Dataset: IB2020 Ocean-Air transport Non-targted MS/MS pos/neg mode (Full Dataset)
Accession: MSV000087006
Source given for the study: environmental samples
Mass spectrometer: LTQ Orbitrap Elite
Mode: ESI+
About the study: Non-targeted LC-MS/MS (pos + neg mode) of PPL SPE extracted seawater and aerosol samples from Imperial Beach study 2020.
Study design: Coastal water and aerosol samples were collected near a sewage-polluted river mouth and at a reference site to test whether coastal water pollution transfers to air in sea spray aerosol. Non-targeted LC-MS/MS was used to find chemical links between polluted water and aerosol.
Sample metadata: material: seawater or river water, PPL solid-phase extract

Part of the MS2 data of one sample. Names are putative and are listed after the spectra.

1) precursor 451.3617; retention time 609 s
57.0694 / 9 [C4H9+]
71.0849 / 18 [C5H11+]
73.0645 / 3
85.1005 / 17 [C6H13+]
87.0436 / 2
89.0590 / 100
97.1006 / 3
107.0694 / 7 [C4H11O3+]
117.0903 / 5 [C6H13O2+]
130.0856 / 5
133.0851 / 58
151.0956 / 2
177.1111 / 11
239.1477 / 2
283.1728 / 2
429.3041 / 3
2) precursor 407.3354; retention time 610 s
57.0694 / 9 [C4H9+]
71.0849 / 19 [C5H11+]
73.0641 / 3 [C4H9O+]
85.1005 / 18 [C6H13+]
89.0589 / 100
97.1004 / 3 [C7H13+]
99.1160 / 3 [C7H15+]
107.0695 / 8
117.0904 / 2 [C6H13O2+]
130.0853 / 5
133.0851 / 63
151.0955 / 6 [C6H15O4+]
177.1112 / 9
195.1217 / 4 [C8H19O5+]
239.1476 / 6 [C10H23O6+]
3) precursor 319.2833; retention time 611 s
57.0694 / 13 [C4H9+]
71.0849 / 20 [C5H11+]
85.1005 / 20 [C6H13+]
89.0589 / 100
95.0846 / 2
99.1159 / 2 [C7H15+]
107.0695 / 10 [C4H11O3+]
109.1003 / 3
130.0853 / 5
133.0851 / 25
151.0955 / 32 [C6H15O4+]
287.1987 / 2
4) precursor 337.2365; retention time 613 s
221.1525 / 100 [C14H21O2+]
249.1830 / 3
305.2096 / 3
5) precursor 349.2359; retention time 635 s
93.0690 / 2
97.1003 / 6 [C7H13+]
107.0846 / 7 [C8H11+]
109.1003 / 5 [C8H13+]
117.0535 / 3
125.0952 / 21 [C8H13O+]
135.0796 / 7 [C9H11O+]
135.1160 / 11 [C10H15+]
149.0951 / 3
153.0901 / 8 [C9H13O2+]
153.1264 / 9 [C10H17O+]
157.1210 / 3
163.0745 / 4 [C10H11O2+]
163.1109 / 3
165.1265 / 3
171.1006 / 8 [C9H15O3+]
175.1106 / 3
191.1055 / 20 [C12H15O2+]
203.1268 / 18 [C10H19O4+]
203.1422 / 3
231.1576 / 8 [C12H23O4+]
233.1522 / 2
261.1833 / 76 [C17H25O2+ (loss of C4H8O2)]
289.2147 / 13 [C19H29O2+ (loss of C2H4O2)]
293.2098 / 3
303.2300 / 4 [C20H31O2+ (loss of CH2O2)]
317.2095 / 100 [C20H29O3+ (loss of CH4O)]
317.2440 / 9
6) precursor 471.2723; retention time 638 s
415.1876 / 1
439.2449 / 19 [C27H35O5+ (loss of CH4O)]
440.2483 / 5
471.2717 / 100 [C28H39O6+ (precursor)]
7) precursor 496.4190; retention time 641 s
57.0693 / 8 [C4H9+]
69.0691 / 2
71.0849 / 16 [C5H11+]
73.0641 / 4 [C4H9O+]
83.0848 / 3
85.1004 / 19 [C6H13+]
87.0433 / 3
89.0589 / 100
97.1004 / 5 [C7H13+]
99.1159 / 3
107.0695 / 8 [C4H11O3+]
111.1160 / 3
117.0899 / 4 [C6H13O2+]
130.0852 / 6
133.0850 / 87
151.0951 / 5 [C6H15O4+]
177.1110 / 24
195.1211 / 6 [C8H19O5+]
197.2247 / 2
239.1480 / 5 [C10H23O6+]
283.1736 / 13 [C12H27O7+]
285.2787 / 3
8) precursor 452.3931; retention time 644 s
57.0695 / 9 [C4H9+]
69.0692 / 7 [C5H9+]
71.0848 / 15 [C5H11+]
81.0691 / 4 [C6H9+]
83.0848 / 7 [C6H11+]
85.1008 / 15 [C6H13+]
89.0589 / 100
95.0847 / 4
97.1001 / 8 [C7H13+]
107.0694 / 10 [C4H11O3+]
109.1001 / 9 [C8H13+]
117.0537 / 6 [C5H9O3+]
123.1157 / 5 [C9H15+]
131.0845 / 4 [C10H11+]
133.0851 / 80
151.0952 / 9 [C6H15O4+]
177.1118 / 15
182.8476 / 5
195.1217 / 11 [C8H19O5+]
239.1470 / 34 [C10H23O6+]
253.8828 / 4
254.1582 / 4 [C10H24NO6+]
261.2888 / 4
357.2792 / 4
364.2292 / 4
420.2937 / 13
432.9969 / 4
434.3088 / 16
9) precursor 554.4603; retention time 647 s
57.0331 / 3
57.0693 / 32 [C4H9+]
58.9885 / 4
59.0485 / 39 [C3H7O+]
71.0848 / 100 [C5H11+]
83.0848 / 8 [C6H11+]
85.1002 / 12 [C6H13+]
89.0588 / 34
97.1002 / 8 [C7H13+]
101.0951 / 6 [C6H13O+]
111.1159 / 6 [C8H15+]
113.1316 / 16 [C8H17+]
117.0537 / 4
117.0900 / 50 [C6H13O2+]
130.0855 / 3
133.0847 / 46
171.1730 / 8 [C11H23O+]
174.1130 / 4
175.1317 / 6 [C9H19O3+]
177.1106 / 10
212.8038 / 3
233.1723 / 6 [C12H25O4+]
249.9417 / 3
283.1714 / 3
327.1972 / 3
371.1185 / 3
373.9623 / 3
374.8717 / 3
10) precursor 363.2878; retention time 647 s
57.0694 / 7 [C4H9+]
71.0849 / 13 [C5H11+]
81.0693 / 2
85.1004 / 11 [C6H13+]
89.0589 / 56
95.0848 / 4
107.0692 / 8 [C4H11O3+]
109.0999 / 3
121.1003 / 3
123.1161 / 3
130.0852 / 4
133.0850 / 33
135.1158 / 3
147.1155 / 4
149.1316 / 2
151.0951 / 5
161.1318 / 3
163.1110 / 3
163.1472 / 2
175.1470 / 3
177.1117 / 5
191.1417 / 3
195.1215 / 12
303.2661 / 27 [C21H35O+ (loss of C2H4O2)]
313.2503 / 3
331.2329 / 3
331.2608 / 100 [C22H35O2+ (loss of CH4O)]
345.3121 / 3
11) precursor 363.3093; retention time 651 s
57.0694 / 11 [C4H9+]
71.0849 / 21 [C5H11+]
73.0641 / 3 [C4H9O+]
85.1005 / 20 [C6H13+]
89.0589 / 100
90.0622 / 4
97.1004 / 3 [C7H13+]
107.0695 / 12 [C4H11O3+]
111.1162 / 2 [C8H15+]
130.0854 / 6
133.0851 / 44
134.0884 / 2
151.0955 / 8 [C6H15O4+]
177.1110 / 6
195.1216 / 11 [C8H19O5+]
331.2616 / 2
12) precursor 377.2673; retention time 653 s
57.0694 / 4
85.0641 / 12 [C5H9O+]
135.1160 / 2
153.1266 / 2
231.1577 / 2
261.1835 / 100 [C17H25O2+]
262.1868 / 13
293.2094 / 5 [C18H29O3+ (loss of C5H8O)]
345.2407 / 9 [C22H33O3+ (loss of CH4O)]
377.2694 / 3 [C23H37O4+ (precursor)]
13) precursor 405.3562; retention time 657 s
57.0696 / 6 [C4H9+]
60.8860 / 3
65.0179 / 4
71.0850 / 18 [C5H11+]
83.0851 / 4 [C6H11+]
85.1006 / 15 [C6H13+]
89.0589 / 100
93.9715 / 3
99.1158 / 4
102.1350 / 3
107.0697 / 17 [C4H11O3+]
111.9891 / 4
121.1000 / 4
130.0852 / 8
133.0850 / 57
151.0952 / 12 [C6H15O4+]
194.2060 / 4
194.8299 / 4
195.1217 / 20 [C8H19O5+]
263.2996 / 4
320.9057 / 4
370.7836 / 4
373.1021 / 4
381.2147 / 4
14) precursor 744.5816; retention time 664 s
57.0693 / 9 [C4H9+]
69.0693 / 2
71.0849 / 18 [C5H11+]
73.0640 / 7 [C4H9O+]
83.0849 / 5 [C6H11+]
85.1004 / 22 [C6H13+]
87.0432 / 9 [C4H7O2+]
89.0589 / 100 [C4H9O2+]
97.1002 / 7 [C7H13+]
99.1159 / 4
107.0698 / 7 [C4H11O3+]
111.1163 / 6 [C8H15+]
117.0901 / 12 [C6H13O2+]
130.0852 / 7
131.0690 / 3
133.0849 / 83 [C6H13O3+]
135.1002 / 2
177.1109 / 20 [C8H17O4+]
15) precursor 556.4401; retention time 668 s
57.0694 / 8 [C4H9+]
71.0850 / 17 [C5H11+]
73.0642 / 6 [C4H9O+]
85.1005 / 17 [C6H13+]
87.0434 / 5 [C4H7O2+]
89.0590 / 100 [C4H9O2+]
90.0623 / 4
97.1004 / 4
99.1160 / 4
107.0695 / 7 [C4H11O3+]
111.1161 / 3
113.1315 / 3
117.0903 / 7 [C6H13O2+]
130.0854 / 6
131.0696 / 3
133.0851 / 84 [C6H13O3+]
134.0885 / 6
169.1937 / 3
177.1112 / 23 [C8H17O4+]
178.1145 / 2
221.1366 / 2
257.2463 / 3
16) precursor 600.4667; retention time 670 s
57.0693 / 10 [C4H9+]
71.0849 / 18 [C5H11+]
73.0643 / 6 [C4H9O+]
76.9995 / 2
85.1004 / 19 [C6H13+]
87.0434 / 7 [C4H7O2+]
89.0589 / 100 [C4H9O2+]
97.1005 / 6 [C7H13+]
99.1164 / 5 [C7H15+]
107.0694 / 8 [C4H11O3+]
111.1160 / 3
113.1322 / 2
117.0898 / 10 [C6H13O2+]
130.0853 / 6
131.0696 / 5 [C6H11O3+]
133.0850 / 88 [C6H13O3+]
169.1934 / 2
177.1108 / 25 [C8H17O4+]
257.2450 / 3
473.2699 / 2
17) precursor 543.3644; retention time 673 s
57.0693 / 13 [C4H9+]
69.0694 / 4
71.0849 / 45 [C5H11+]
89.0590 / 100 [C4H9O2+]
98.9834 / 10 [H4O4P+]
107.0695 / 8 [C4H11O3+]
113.1317 / 5 [C8H17+]
117.0902 / 2
124.9990 / 31 [C2H6O4P+]
126.1028 / 3
130.0852 / 8
133.0850 / 54 [C6H13O3+]
143.0095 / 31 [C2H8O5P+]
151.0956 / 2
169.0250 / 37 [C4H10O5P+]
177.1111 / 30 [C8H17O4+]
187.0355 / 7 [C4H12O6P+]
213.0511 / 20 [C6H14O6P+]
231.0614 / 9 [C6H16O7P+]
253.0078 / 2
255.1337 / 3
257.0769 / 6 [C8H18O7P+]
275.0876 / 56 [C8H20O8P+]
290.1646 / 7
319.1132 / 24 [C10H24O9P+]
387.2100 / 2
431.2369 / 8 [C18H40O9P+]
543.3668 / 22 [C26H56O9P+ (precursor)]
18) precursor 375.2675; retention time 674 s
57.0694 / 4 [C4H9+]
69.0694 / 4 [C5H9+]
71.0850 / 8 [C5H11+]
81.0693 / 4 [C6H9+]
83.0848 / 8 [C6H11+]
91.0535 / 5 [C7H7+]
105.0691 / 9 [C8H9+]
171.0795 / 25 [C12H11O+]
185.0949 / 5 [C13H13O+]
207.1158 / 3 [C16H15+]
209.0951 / 3 [C15H13O+]
221.0948 / 13 [C16H13O+]
221.1301 / 2 [C17H17+]
225.1261 / 3 [C16H17O+]
231.1164 / 2
235.1113 / 4
237.1255 / 2 [C17H17O+]
245.1312 / 4 [C19H17+]
247.1475 / 2 [C19H19+]
249.1259 / 7 [C18H17O+]
261.1251 / 3 [C19H17O+]
263.1417 / 29 [C19H19O+]
265.1581 / 2
283.2045 / 6 [C20H27O+ (loss of C7H8)]
291.1714 / 2
333.2194 / 3 [C24H29O+ (loss of C3H6)]
357.2542 / 4 [C27H33+ (loss of H2O)]
375.2658 / 100 [C27H35O+ (precursor)]
19) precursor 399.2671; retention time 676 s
69.0692 / 9 [C5H9+]
83.0845 / 2 [C6H11+]
95.0844 / 3 [C7H11+]
97.1002 / 3 [C7H13+]
105.0688 / 2 [C8H9+]
109.0997 / 2 [C8H13+]
111.1157 / 3 [C8H15+]
137.1310 / 3 [C10H17+]
199.0712 / 2
221.0948 / 20 [C16H13O+]
223.1093 / 2
245.1310 / 2 [C19H17+]
255.2087 / 4 [C19H27+]
259.1456 / 2 [C20H19+]
261.1258 / 7 [C19H17O+]
263.1400 / 2
273.1255 / 4 [C20H17O+]
273.1633 / 3
275.1430 / 3
287.1415 / 2 [C21H19O+]
287.1757 / 2
288.1471 / 3
289.1556 / 2
297.1616 / 2 [C23H21+]
301.1570 / 9 [C22H21O+ (loss of C7H14)]
315.1731 / 9 [C23H23O+ (loss of C6H12)]
381.3124 / 3
399.2671 / 100 [C29H35O+ (precursor)]
20) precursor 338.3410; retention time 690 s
69.0693 / 13 [C5H9+]
71.0850 / 10 [C5H11+]
81.0692 / 14 [C6H9+]
83.0849 / 27 [C6H11+]
85.1005 / 10 [C6H13+]
95.0848 / 20 [C7H11+]
97.1004 / 35 [C7H13+]
100.0749 / 14 [C5H10NO+]
109.1004 / 17 [C8H13+]
111.0797 / 11 [C7H11O+]
111.1161 / 24 [C8H15+]
114.0906 / 21 [C6H12NO+]
121.1004 / 14 [C9H13+]
123.1161 / 13 [C9H15+]
125.0953 / 11 [C8H13O+]
125.1317 / 9 [C9H17+]
128.1062 / 18 [C7H14NO+]
135.1161 / 22 [C10H15+]
139.1109 / 10 [C9H15O+]
142.1218 / 13 [C8H16NO+]
149.1317 / 19 [C11H17+]
156.1375 / 10 [C9H18NO+]
163.1473 / 13 [C12H19+]
303.3032 / 40 [C22H39+ (loss of H2O + NH3)]
304.3067 / 11
321.3134 / 35 [C22H41O+ (loss of NH3)]
322.3169 / 11
338.3400 / 100 [C22H44NO+ (precursor)]
21) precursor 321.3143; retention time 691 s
57.0694 / 3 [C4H9+]
67.0536 / 3 [C5H7+]
69.0693 / 12 [C5H9+]
71.0849 / 5 [C5H11+]
81.0692 / 13 [C6H9+]
83.0848 / 21 [C6H11+]
85.1004 / 4 [C6H13+]
95.0848 / 19 [C7H11+]
97.0640 / 4 [C6H9O+]
97.1004 / 26 [C7H13+]
107.0847 / 3 [C8H11+]
109.1004 / 16 [C8H13+]
111.0796 / 4 [C7H11O+]
111.1160 / 16 [C8H15+]
121.1003 / 8 [C9H13+]
123.1160 / 10 [C9H15+]
125.0954 / 2 [C8H13O+]
125.1316 / 5 [C9H17+]
135.1160 / 11 [C10H15+]
137.1316 / 6 [C10H17+]
139.1110 / 2 [C9H15O+]
149.1316 / 8 [C11H17+]
151.1470 / 3 [C11H19+]
163.1472 / 5 [C12H19+]
177.1628 / 3 [C13H21+]
303.3029 / 23 [C22H39+ (loss of H2O)]
304.3062 / 6
321.3131 / 100 [C22H41O+ (precursor)]
22) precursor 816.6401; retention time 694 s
63.9699 / 3
83.0854 / 5 [C6H11+]
85.1004 / 18 [C6H13+]
87.0432 / 14 [C4H7O2+]
89.0591 / 100 [C4H9O2+]
97.1008 / 11 [C7H13+]
107.0701 / 7 [C4H11O3+]
111.1163 / 7 [C8H15+]
117.0908 / 12 [C6H13O2+]
125.8775 / 4
130.0859 / 6
133.0852 / 83 [C6H13O3+]
142.0748 / 3
177.1112 / 22 [C8H17O4+]
225.9678 / 4
302.2115 / 5
351.2475 / 4
361.2636 / 5
386.1779 / 3
466.3625 / 4
582.3091 / 3
589.4784 / 6
590.4836 / 24
599.7491 / 4
722.9788 / 4

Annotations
1 (451.3617): Ion C24H51O7+, likely [M+H]+ of C24H50O7; structure open. Likely class: Organooxygen compounds.
Ranked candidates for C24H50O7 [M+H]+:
  Hexaethylene glycol monododecyl ether, CCCCCCCCCCCCOCCOCCOCCOCCOCCOCCO 30%
  other 70%
2 (407.3354): Laureth-5, C22H46O6, [M+H]+, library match (level 2). SMILES C(COCCO)OCCOCCOCCOCCCCCCCCCCCC Chain isomers are possible.
3 (319.2833): Putatively Triethylene Glycol Monododecyl Ether (C18H38O4, [M+H]+): CCCCCCCCCCCCOCCOCCOCCO Chain isomers are possible.
4 (337.2365): Ion formula C20H33O4+; adduct and structure open.
5 (349.2359): Ion formula C21H33O4+; adduct and structure open.
6 (471.2723): Ion formula C28H39O6+; adduct and structure open.
Ranked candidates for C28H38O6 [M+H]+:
  methyl lucidenate F, COC(=O)CCC(C)C1CC(=O)C2(C)C3=C(C(=O)CC12C)C1(C)CCC(=O)C(C)(C)C1CC3=O 37%
  methyl 20(21)-dehydrolucidenate A, C=C(CCC(=O)OC)C1CC(=O)C2(C)C3=C(C(=O)CC12C)C1(C)CCC(=O)C(C)(C)C1CC3O 7%
  other 56%
7 (496.4190): Ion C26H58NO7+, likely [M+NH4]+ of C26H54O7; structure open.
Ranked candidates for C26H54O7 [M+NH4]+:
  3,6,9,12,15,18-Hexaoxadotriacontan-1-ol, CCCCCCCCCCCCCCOCCOCCOCCOCCOCCOCCO 57%
  other 43%
8 (452.3931): Ion C24H54NO6+, likely [M+NH4]+ of C24H50O6; structure open. Likely class: Organooxygen compounds.
Ranked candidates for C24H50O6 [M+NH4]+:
  CCCCCCCCCCCCCCOCCOCCOCCOCCOCCO 30%
  CCCCCCCCCCCCC(C)OCCOCCOCCOCCOCCO (in silico) 6%
  CCCCCCCCCCCC(CC)OCCOCCOCCOCCOCCO (in silico) 3%
  other 61%
9 (554.4603): Ion C29H64NO8+, likely [M+NH4]+ of C29H60O8; structure open. Likely class: Organooxygen compounds.
Ranked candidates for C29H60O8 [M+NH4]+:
  CCCCCCCCOCC(C)OCC(C)OCC(C)OCC(C)OCC(C)OCC(C)OCC(C)O (in silico) 14%
  CCCCC(CC)COCC(C)OCC(C)OCC(C)OCC(C)OCC(C)OCC(C)OCC(C)O (in silico) 6%
  other 80%
10 (363.2878): Ion formula C23H39O3+; adduct and structure open.
11 (363.3093): [M+H]+ of C20H42O5. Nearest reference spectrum 3,6,9,12-Tetraoxatetracosan-1-ol, CCCCCCCCCCCCOCCOCCOCCOCCO; the fit is partial, so an isomer is as likely. Chain, branch and double-bond positions are not determined.
12 (377.2673): Ion formula C23H37O4+; adduct and structure open.
13 (405.3562): Ion C23H49O5+, likely [M+H]+ of C23H48O5; structure open.
Ranked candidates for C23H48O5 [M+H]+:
  2-[2-[2-(2-pentadecoxyethoxy)ethoxy]ethoxy]ethanol, CCCCCCCCCCCCCCCOCCOCCOCCOCCO 30%
  CC(C)CCCC(C)CCCC(C)CCOCCOCCOCCOCCO 4%
  other 66%
14 (744.5816): Ion C38H82NO12+, likely [M+NH4]+ of C38H78O12; structure open.
Ranked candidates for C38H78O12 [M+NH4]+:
  CCCCCCCCCCCCCCCCOCCOCCOCCOCCOCCOCCOCCOCCOCCOCCOCCO 44%
  other 56%
15 (556.4401): Ion formula C28H62NO9+; adduct and structure open.
16 (600.4667): Ion formula C30H66NO10+; adduct and structure open.
17 (543.3644): Ion C26H56O9P+, likely [M+H]+ of C26H55O9P; structure open.
Ranked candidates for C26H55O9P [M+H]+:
  CCCCCCCCCCCCCCCCOCCOCCOCCOCCOCCOP(=O)(O)O 30%
  CCCCCCCCOCCOCCOCCOCCOCCOP(=O)(O)OCCCCCCCC (in silico) 3%
  other 67%
18 (375.2675): Tentative composition C27H35O+.
19 (399.2671): Precursor ion composition C29H35O+; no structure assigned.
20 (338.3410): C22H43NO, seen as [M+H]+: FA 22:1 amide.
21 (321.3143): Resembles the [M+H-H2O]+ spectrum of FA 18:1 (m/z 265.2526); the precursor differs by +C4H8. Ion formula C22H41O+. Probably C4H8 more (longer chain); the site is not known. May be an in-source fragment of 20.
22 (816.6401): Ion C42H90NO13+, likely [M+NH4]+ of C42H86O13; structure open.
Ranked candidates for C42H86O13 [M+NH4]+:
  CCCCCCCCCCCCCCCCCCOCCOCCOCCOCCOCCOCCOCCOCCOCCOCCOCCOCCO 48%
  CCCCCCCCC(CCCCCCCC)COCCOCCOCCOCCOCCOCCOCCOCCOCCOCCOCCOCCO 3%
  other 49%
